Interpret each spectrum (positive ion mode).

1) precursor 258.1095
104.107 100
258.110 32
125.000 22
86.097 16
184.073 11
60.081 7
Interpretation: No annotation. RT 0.3 min.

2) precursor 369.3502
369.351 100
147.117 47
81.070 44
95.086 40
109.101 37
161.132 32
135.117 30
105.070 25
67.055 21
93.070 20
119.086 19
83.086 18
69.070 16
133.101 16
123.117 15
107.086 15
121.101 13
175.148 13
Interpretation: The ion is C27H45+. Class: Steroids and steroid derivatives. RT 0.0 min.
Annotated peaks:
  369.351 precursor
  175.148 C13H19+
  161.132 C12H17+
  147.117 C11H15+
  135.117 C10H15+
  133.101 C10H13+
  123.117 C9H15+
  121.101 C9H13+
  119.086 C9H11+
  109.101 C8H13+
  107.086 C8H11+
  105.070 C8H9+
  95.086 C7H11+
  93.070 C7H9+
  83.086 C6H11+
  81.070 C6H9+
  69.070 C5H9+
  67.055 C5H7+

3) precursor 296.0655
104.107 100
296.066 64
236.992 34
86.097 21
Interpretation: C8H20NO6P, seen as [M+K]+; assigned to Glycero-3-phosphocholine, C[N+](C)(C)CCOP(=O)([O-])OCC(O)CO. Class: Glycerophospholipids. RT 0.3 min.
Annotated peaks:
  296.066 precursor
  236.992 C5H11KO6P+ (*CCOP(=O)([O-])OCC(O)CO)
  104.107 C5H14NO+ choline
  86.097 C5H12N+
Chance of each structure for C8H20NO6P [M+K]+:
  95% Glycero-3-phosphocholine, C[N+](C)(C)CCOP(=O)([O-])OCC(O)CO
  5% other

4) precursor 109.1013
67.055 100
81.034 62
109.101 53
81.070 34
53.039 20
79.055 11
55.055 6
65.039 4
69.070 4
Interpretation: The ion is C8H13+. RT 0.1 min.
Annotated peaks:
  109.101 precursor
  81.070 C6H9+ loss of C2H4
  79.055 C6H7+ loss of C2H6
  69.070 C5H9+ loss of C3H4
  67.055 C5H7+ loss of C3H6
  65.039 C5H5+ loss of C3H8
  55.055 C4H7+ loss of C4H6
  53.039 C4H5+ loss of C4H8

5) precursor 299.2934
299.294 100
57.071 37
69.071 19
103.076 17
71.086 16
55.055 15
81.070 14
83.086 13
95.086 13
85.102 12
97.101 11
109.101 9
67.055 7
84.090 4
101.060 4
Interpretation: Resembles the [M+H]+ spectrum of FA 20:0 (m/z 313.3101); the precursor differs by -CH2. (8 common, 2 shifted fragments) Ion C19H39O2+, neutral C19H38O2. Reads as one CH2 fewer (demethylated form or lower homolog). Treat the relationship as a lead only. RT 0.1 min.
Annotated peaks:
  299.294 precursor
  103.076 C5H11O2+
  97.101 C7H13+
  95.086 C7H11+
  85.102 C6H13+
  83.086 C6H11+
  81.070 C6H9+
  71.086 C5H11+
  69.071 C5H9+
  67.055 C5H7+
  57.071 C4H9+
  55.055 C4H7+

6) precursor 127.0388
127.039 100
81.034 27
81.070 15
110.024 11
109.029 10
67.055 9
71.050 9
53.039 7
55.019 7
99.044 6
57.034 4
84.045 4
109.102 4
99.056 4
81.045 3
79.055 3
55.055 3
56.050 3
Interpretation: The ion is C6H7O3+. RT 0.0 min.
Annotated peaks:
  127.039 precursor
  109.029 C6H5O2+ loss of H2O
  99.044 C5H7O2+ loss of CO
  81.034 C5H5O+ loss of CH2O2
  71.050 C4H7O+ loss of C2O2
  57.034 C3H5O+ loss of C3H2O2
  55.055 C4H7+ loss of C2O3
  55.019 C3H3O+ loss of C3H4O2
  53.039 C4H5+ loss of C2H2O3

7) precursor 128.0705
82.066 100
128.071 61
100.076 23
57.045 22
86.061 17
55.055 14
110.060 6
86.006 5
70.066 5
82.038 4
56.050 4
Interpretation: The ion is C6H10NO2+. RT 0.2 min.
Annotated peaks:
  128.071 precursor
  110.060 C6H8NO+ loss of H2O
  100.076 C5H10NO+ loss of CO
  86.061 C4H8NO+ loss of C2H2O
  82.066 C5H8N+ loss of CH2O2
  70.066 C4H8N+ loss of C2H2O2
  56.050 C3H6N+ loss of C3H4O2
  55.055 C4H7+ loss of C2H3NO2

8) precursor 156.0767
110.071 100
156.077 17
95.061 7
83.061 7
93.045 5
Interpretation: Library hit: histidine; C6H9N3O2; [M+H]+; NC(Cc1cnc[nH]1)C(=O)O. RT 0.2 min.
Annotated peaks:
  156.077 precursor
  110.071 C5H8N3+ histidine immonium
  95.061 C5H7N2+ loss of CH3NO2
  93.045 C5H5N2+ loss of CH5NO2
  83.061 C4H7N2+ (*Cc1cnc[nH]1)

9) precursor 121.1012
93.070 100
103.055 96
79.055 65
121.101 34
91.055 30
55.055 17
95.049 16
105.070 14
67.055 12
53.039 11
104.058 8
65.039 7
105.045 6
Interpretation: The ion is C9H13+. RT 0.2 min.
Annotated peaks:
  121.101 precursor
  105.070 C8H9+ loss of CH4
  93.070 C7H9+ loss of C2H4
  91.055 C7H7+ loss of C2H6
  79.055 C6H7+ loss of C3H6
  67.055 C5H7+ loss of C4H6
  65.039 C5H5+ loss of C4H8
  55.055 C4H7+ loss of C5H6
  53.039 C4H5+ loss of C5H8
Chance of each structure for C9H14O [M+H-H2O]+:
  12% 2-methylocta-3,5,7-trien-2-ol, C=CC=CC=CC(C)(C)O
  9% nona-3,5,7-trien-2-ol, CC=CC=CC=CC(C)O
  4% 2,6-dimethylhept-5-en-3-yn-2-ol, CC(C)=CC#CC(C)(C)O
  75% other

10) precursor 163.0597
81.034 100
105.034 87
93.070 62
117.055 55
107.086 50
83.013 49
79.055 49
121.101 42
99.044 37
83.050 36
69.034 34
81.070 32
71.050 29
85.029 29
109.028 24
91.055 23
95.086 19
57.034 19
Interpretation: The ion is C6H11O5+. RT 0.1 min.
Annotated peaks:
  117.055 C5H9O3+ loss of CH2O2
  109.028 C6H5O2+ loss of 3 H2O
  99.044 C5H7O2+ loss of CH2O2 + H2O
  85.029 C4H5O2+ loss of C2H6O3
  83.050 C5H7O+ loss of CH4O4
  83.013 C4H3O2+ loss of C2H8O3
  81.034 C5H5O+ loss of CH6O4
  71.050 C4H7O+ loss of C2H4O4
  69.034 C4H5O+ loss of C2H6O4
  57.034 C3H5O+

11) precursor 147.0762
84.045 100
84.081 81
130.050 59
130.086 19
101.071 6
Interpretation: C5H10N2O3, seen as [M+H]+; assigned to Glutamine, NC(=O)CCC(N)C(=O)O. Class: Carboxylic acids and derivatives. RT 0.3 min.
Annotated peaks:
  130.050 C5H8NO3+ loss of NH3
  101.071 C4H9N2O+ loss of CH2O2
  84.045 C4H6NO+ loss of CH5NO2
Chance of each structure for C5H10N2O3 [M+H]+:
  93% Glutamine, NC(=O)CCC(N)C(=O)O
  7% other

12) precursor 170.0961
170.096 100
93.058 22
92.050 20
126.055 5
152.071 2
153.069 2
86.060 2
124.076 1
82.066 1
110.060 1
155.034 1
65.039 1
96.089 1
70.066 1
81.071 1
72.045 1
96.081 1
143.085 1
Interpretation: The ion is C12H12N+. Class: Benzene and substituted derivatives. RT 0.2 min.
Annotated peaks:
  170.096 precursor
  93.058 C6H7N+•
  92.050 C6H6N+ loss of C6H6
  82.066 C5H8N+ loss of C7H4
  81.071 C6H9+ loss of C6H3N
  70.066 C4H8N+
  65.039 C5H5+

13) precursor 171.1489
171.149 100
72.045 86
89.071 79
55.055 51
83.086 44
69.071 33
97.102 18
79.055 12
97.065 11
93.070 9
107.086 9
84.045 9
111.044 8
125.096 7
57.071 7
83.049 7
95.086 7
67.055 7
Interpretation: C9H19N2O+; most likely C9H18N2O as [M+H]+. No structure assigned. RT 0.1 min.
Annotated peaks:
  171.149 precursor
  125.096 C8H13O+ loss of CH6N2
  107.086 C8H11+ loss of CH8N2O
  97.102 C7H13+ loss of C2H6N2O
  97.065 C6H9O+ loss of C3H10N2
  95.086 C7H11+ loss of C2H8N2O
  93.070 C7H9+ loss of C2H10N2O
  89.071 C3H9N2O+ loss of C6H10
  84.045 C4H6NO+ loss of C5H13N
  83.086 C6H11+ loss of C3H8N2O
  83.049 C5H7O+ loss of C4H12N2
  79.055 C6H7+ loss of C3H12N2O
  72.045 C3H6NO+ loss of C6H13N
  69.071 C5H9+
  67.055 C5H7+
  57.071 C4H9+
  55.055 C4H7+
Chance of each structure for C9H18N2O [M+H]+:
  38% 3-Cyclohexyl-1,1-dimethylurea, CN(C)C(=O)NC1CCCCC1
  62% other

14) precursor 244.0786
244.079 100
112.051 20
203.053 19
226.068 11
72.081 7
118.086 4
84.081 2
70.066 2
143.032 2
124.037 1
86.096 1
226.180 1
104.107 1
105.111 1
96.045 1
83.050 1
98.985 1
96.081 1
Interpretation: C8H15NNaO6+; most likely C8H15NO6 as [M+Na]+. No structure assigned. Class: Organooxygen compounds. RT 0.4 min.
Annotated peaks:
  244.079 precursor
  226.068 C8H13NNaO5+ loss of H2O
  203.053 C6H12NaO6+ loss of C2H3N
  143.032 C4H8NaO4+
  124.037 C4H7NNaO2+
  118.086 C5H12NO2+
  104.107 C5H14NO+
  96.081 C6H10N+
  96.045 C5H6NO+
  86.096 C5H12N+
  84.081 C5H10N+
  83.050 C5H7O+
  72.081 C4H10N+
  70.066 C4H8N+
Chance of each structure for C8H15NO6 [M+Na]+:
  46% N-acetylglucosamine, CC(=O)NC1C(O)OC(CO)C(O)C1O
  7% N-Acetyl-D-Mannosamine, CC(=O)NC(C=O)C(O)C(O)C(O)CO
  7% CN(C=O)C1C(O)OC(CO)C(O)C1O
  40% other

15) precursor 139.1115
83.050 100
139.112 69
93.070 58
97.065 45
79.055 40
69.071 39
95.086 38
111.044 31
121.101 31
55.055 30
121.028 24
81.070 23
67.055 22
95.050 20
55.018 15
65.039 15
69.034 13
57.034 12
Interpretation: The ion is C9H15O+. RT 0.1 min.
Annotated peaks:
  139.112 precursor
  121.101 C9H13+ loss of H2O
  97.065 C6H9O+ loss of C3H6
  95.086 C7H11+ loss of C2H4O
  95.050 C6H7O+ loss of C3H8
  93.070 C7H9+ loss of C2H6O
  83.050 C5H7O+ loss of C4H8
  81.070 C6H9+ loss of C3H6O
  79.055 C6H7+ loss of C3H8O
  69.071 C5H9+ loss of C4H6O
  69.034 C4H5O+ loss of C5H10
  67.055 C5H7+ loss of C4H8O
  65.039 C5H5+ loss of C4H10O
  57.034 C3H5O+ loss of C6H10
  55.055 C4H7+ loss of C5H8O
  55.018 C3H3O+ loss of C6H12

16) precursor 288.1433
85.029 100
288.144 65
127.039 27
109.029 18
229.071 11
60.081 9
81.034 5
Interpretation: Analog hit: CAR 5:1 | [M]+ | delta +43.9898 | +CO2. 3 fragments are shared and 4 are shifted. That gives C13H22NO6+. Likely change: a carboxyl group added. The scaffold is a hypothesis. RT 0.4 min.
Annotated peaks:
  288.144 precursor
  229.071 C10H13O6+ loss of C3H9N
  127.039 C6H7O3+
  85.029 C4H5O2+
  60.081 C3H10N+

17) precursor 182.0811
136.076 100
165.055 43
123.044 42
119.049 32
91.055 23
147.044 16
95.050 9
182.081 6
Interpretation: The ion is C9H12NO3+. RT 0.3 min.
Annotated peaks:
  182.081 precursor
  165.055 C9H9O3+ loss of NH3
  147.044 C9H7O2+ loss of H2O + NH3
  136.076 C8H10NO+ loss of CH2O2
  123.044 C7H7O2+ loss of C2H5NO
  119.049 C8H7O+ loss of CH5NO2
  95.050 C6H7O+ loss of C3H5NO2
  91.055 C7H7+ loss of C2H5NO3

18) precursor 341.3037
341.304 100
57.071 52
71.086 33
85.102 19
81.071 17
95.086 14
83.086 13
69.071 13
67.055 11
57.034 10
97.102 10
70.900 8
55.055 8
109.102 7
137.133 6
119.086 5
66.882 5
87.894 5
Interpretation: Lipid MG 18:0 (C21H42O4, [M+H-H2O]+); chains and positions are not fixed. RT 0.1 min.
Annotated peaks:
  341.304 precursor
  137.133 C10H17+
  119.086 C9H11+
  109.102 C8H13+
  97.102 C7H13+
  95.086 C7H11+
  85.102 C6H13+
  83.086 C6H11+
  81.071 C6H9+
  71.086 C5H11+
  69.071 C5H9+
  67.055 C5H7+
  57.071 C4H9+
  57.034 C3H5O+
  55.055 C4H7+

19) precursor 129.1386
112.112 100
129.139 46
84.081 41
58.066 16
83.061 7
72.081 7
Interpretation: The ion is C7H17N2+. Class: Organonitrogen compounds. RT 0.3 min.
Annotated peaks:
  129.139 precursor
  112.112 C7H14N+ loss of NH3
  84.081 C5H10N+ loss of C2H7N
  72.081 C4H10N+ loss of C3H7N
  58.066 C3H8N+ loss of C4H9N

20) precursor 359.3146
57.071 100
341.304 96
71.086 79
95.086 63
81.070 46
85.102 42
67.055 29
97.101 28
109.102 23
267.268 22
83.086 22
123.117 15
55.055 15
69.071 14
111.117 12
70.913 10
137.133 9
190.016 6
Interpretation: [M+H]+ of MG 18:0, C21H42O4; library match, given at the level the spectrum supports. Branching and the place of the chain on the backbone are not determined. Class: monoacylglycerol. RT 0.0 min.
Annotated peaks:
  341.304 C21H41O3+ loss of H2O
  137.133 C10H17+
  123.117 C9H15+
  111.117 C8H15+
  109.102 C8H13+
  97.101 C7H13+
  95.086 C7H11+
  85.102 C6H13+
  83.086 C6H11+
  81.070 C6H9+
  71.086 C5H11+
  69.071 C5H9+
  67.055 C5H7+
  57.071 C4H9+
  55.055 C4H7+

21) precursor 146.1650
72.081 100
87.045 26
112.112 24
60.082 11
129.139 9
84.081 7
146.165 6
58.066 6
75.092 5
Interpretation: C7H19N3, seen as [M+H]+. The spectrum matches spermidine, NCCCCNCCCN (MSI level 2). A positional isomer or stereoisomer could give the same spectrum. (Organic nitrogen compounds / Organonitrogen compounds). RT 0.3 min.
Annotated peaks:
  146.165 precursor
  129.139 C7H17N2+ loss of NH3
  75.092 C3H11N2+ loss of C4H9N
  72.081 C4H10N+ (*CCCCN)
  58.066 C3H8N+ loss of C4H12N2

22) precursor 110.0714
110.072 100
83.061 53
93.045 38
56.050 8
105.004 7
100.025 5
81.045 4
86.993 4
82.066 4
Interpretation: C5H8N3+; most likely C5H7N3 as [M+H]+. No structure assigned. RT 0.3 min.
Annotated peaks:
  110.072 precursor
  93.045 C5H5N2+ loss of NH3
  83.061 C4H7N2+ loss of HCN
  81.045 C4H5N2+ loss of CH3N
  56.050 C3H6N+ loss of C2H2N2
Chance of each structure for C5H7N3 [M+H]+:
  16% 2-(1H-imidazol-5-yl)ethenamine, NC=Cc1cnc[nH]1
  84% other

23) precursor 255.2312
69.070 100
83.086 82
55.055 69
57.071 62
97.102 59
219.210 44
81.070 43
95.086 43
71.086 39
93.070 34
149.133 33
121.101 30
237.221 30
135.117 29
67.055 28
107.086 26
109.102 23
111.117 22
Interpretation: The ion is C16H31O2+. Class: Fatty Acyls. RT 0.2 min.
Annotated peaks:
  237.221 C16H29O+ loss of H2O
  219.210 C16H27+ loss of 2 H2O
  135.117 C10H15+
  121.101 C9H13+
  111.117 C8H15+
  109.102 C8H13+
  107.086 C8H11+
  97.102 C7H13+
  95.086 C7H11+
  93.070 C7H9+
  83.086 C6H11+
  81.070 C6H9+
  71.086 C5H11+
  69.070 C5H9+
  67.055 C5H7+
  57.071 C4H9+
  55.055 C4H7+

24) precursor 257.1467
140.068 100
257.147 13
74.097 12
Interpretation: The ion is C10H22N2NaO4+. Class: Carboxylic acids and derivatives. RT 0.3 min.
Annotated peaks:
  257.147 precursor
  140.068 C5H11NNaO2+
  74.097 C4H12N+

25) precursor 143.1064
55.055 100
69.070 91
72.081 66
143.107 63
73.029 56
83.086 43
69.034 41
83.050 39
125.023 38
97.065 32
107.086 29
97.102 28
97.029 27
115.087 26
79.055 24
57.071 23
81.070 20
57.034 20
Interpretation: The ion is C8H15O2+. RT 0.2 min.
Annotated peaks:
  143.107 precursor
  107.086 C8H11+ loss of 2 H2O
  97.102 C7H13+ loss of CH2O2
  97.065 C6H9O+ loss of C2H6O
  83.086 C6H11+ loss of C2H4O2
  83.050 C5H7O+ loss of C3H8O
  81.070 C6H9+ loss of C2H6O2
  79.055 C6H7+ loss of C2H8O2
  73.029 C3H5O2+ loss of C5H10
  69.070 C5H9+ loss of C3H6O2
  69.034 C4H5O+ loss of C4H10O
  57.071 C4H9+ loss of C4H6O2
  57.034 C3H5O+ loss of C5H10O
  55.055 C4H7+ loss of C4H8O2
Chance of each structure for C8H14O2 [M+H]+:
  12% CCCC1CCCC(=O)O1
  4% 1-hydroxyoct-1-en-3-one, CCCCCC(=O)C=CO
  84% other

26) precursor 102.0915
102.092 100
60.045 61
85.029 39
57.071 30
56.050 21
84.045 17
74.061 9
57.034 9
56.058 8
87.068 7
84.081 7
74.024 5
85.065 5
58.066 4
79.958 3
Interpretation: The ion is C5H12NO+. RT 0.1 min.
Annotated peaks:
  102.092 precursor
  85.065 C5H9O+ loss of NH3
  84.081 C5H10N+ loss of H2O
  74.061 C3H8NO+ loss of C2H4
  60.045 C2H6NO+ loss of C3H6
  58.066 C3H8N+ loss of C2H4O
  57.071 C4H9+ loss of CH3NO
  57.034 C3H5O+ loss of C2H7N
  56.050 C3H6N+ loss of C2H6O

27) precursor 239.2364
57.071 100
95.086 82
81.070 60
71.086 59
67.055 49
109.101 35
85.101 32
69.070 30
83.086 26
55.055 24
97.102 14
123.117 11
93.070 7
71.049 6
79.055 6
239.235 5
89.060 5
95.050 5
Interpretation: The ion is C16H31O+. Class: Fatty Acyls. RT 0.1 min.
Annotated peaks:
  123.117 C9H15+
  109.101 C8H13+
  97.102 C7H13+
  95.086 C7H11+
  93.070 C7H9+
  85.101 C6H13+
  83.086 C6H11+
  81.070 C6H9+
  79.055 C6H7+
  71.086 C5H11+
  71.049 C4H7O+
  69.070 C5H9+
  67.055 C5H7+
  57.071 C4H9+
  55.055 C4H7+

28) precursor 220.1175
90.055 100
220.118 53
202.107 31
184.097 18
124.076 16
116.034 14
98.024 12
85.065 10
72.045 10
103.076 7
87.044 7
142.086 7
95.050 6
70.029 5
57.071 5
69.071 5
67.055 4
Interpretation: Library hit: pantothenic acid; C9H17NO5; [M+H]+; CC(C)(CO)C(O)C(=O)NCCC(=O)O. (Organic oxygen compounds > Organooxygen compounds). RT 0.4 min.
Annotated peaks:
  220.118 precursor
  202.107 C9H16NO4+ loss of H2O
  184.097 C9H14NO3+ loss of 2 H2O
  142.086 C7H12NO2+ loss of C2H6O3
  124.076 C7H10NO+ loss of C2H8O4
  116.034 C4H6NO3+ (*C(=O)NCCC(=O)O)
  103.076 C5H11O2+ (*C(O)C(C)(C)CO)
  98.024 C4H4NO2+
  95.050 C6H7O+
  90.055 C3H8NO2+
  85.065 C5H9O+
  72.045 C3H6NO+
  70.029 C3H4NO+
  69.071 C5H9+
  67.055 C5H7+
  57.071 C4H9+

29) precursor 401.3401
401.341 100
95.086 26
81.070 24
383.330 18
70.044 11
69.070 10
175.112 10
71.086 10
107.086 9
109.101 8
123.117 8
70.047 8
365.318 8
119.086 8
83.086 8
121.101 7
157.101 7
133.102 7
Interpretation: The ion is C27H45O2+. Class: Steroids and steroid derivatives. RT 0.1 min.
Annotated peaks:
  401.341 precursor
  383.330 C27H43O+ loss of H2O
  175.112 C12H15O+
  157.101 C12H13+
  133.102 C10H13+
  123.117 C9H15+
  121.101 C9H13+
  119.086 C9H11+
  109.101 C8H13+
  107.086 C8H11+
  95.086 C7H11+
  83.086 C6H11+
  81.070 C6H9+
  71.086 C5H11+
  69.070 C5H9+

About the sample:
Sample origin: Golden Syrian hamster
MS platform: Q Exactive Plus
Preparation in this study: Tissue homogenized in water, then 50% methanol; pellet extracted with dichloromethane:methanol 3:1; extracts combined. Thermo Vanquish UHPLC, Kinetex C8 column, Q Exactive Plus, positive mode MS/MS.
Treatment: no antibiotics
Health: uninfected
Material: liver
Method: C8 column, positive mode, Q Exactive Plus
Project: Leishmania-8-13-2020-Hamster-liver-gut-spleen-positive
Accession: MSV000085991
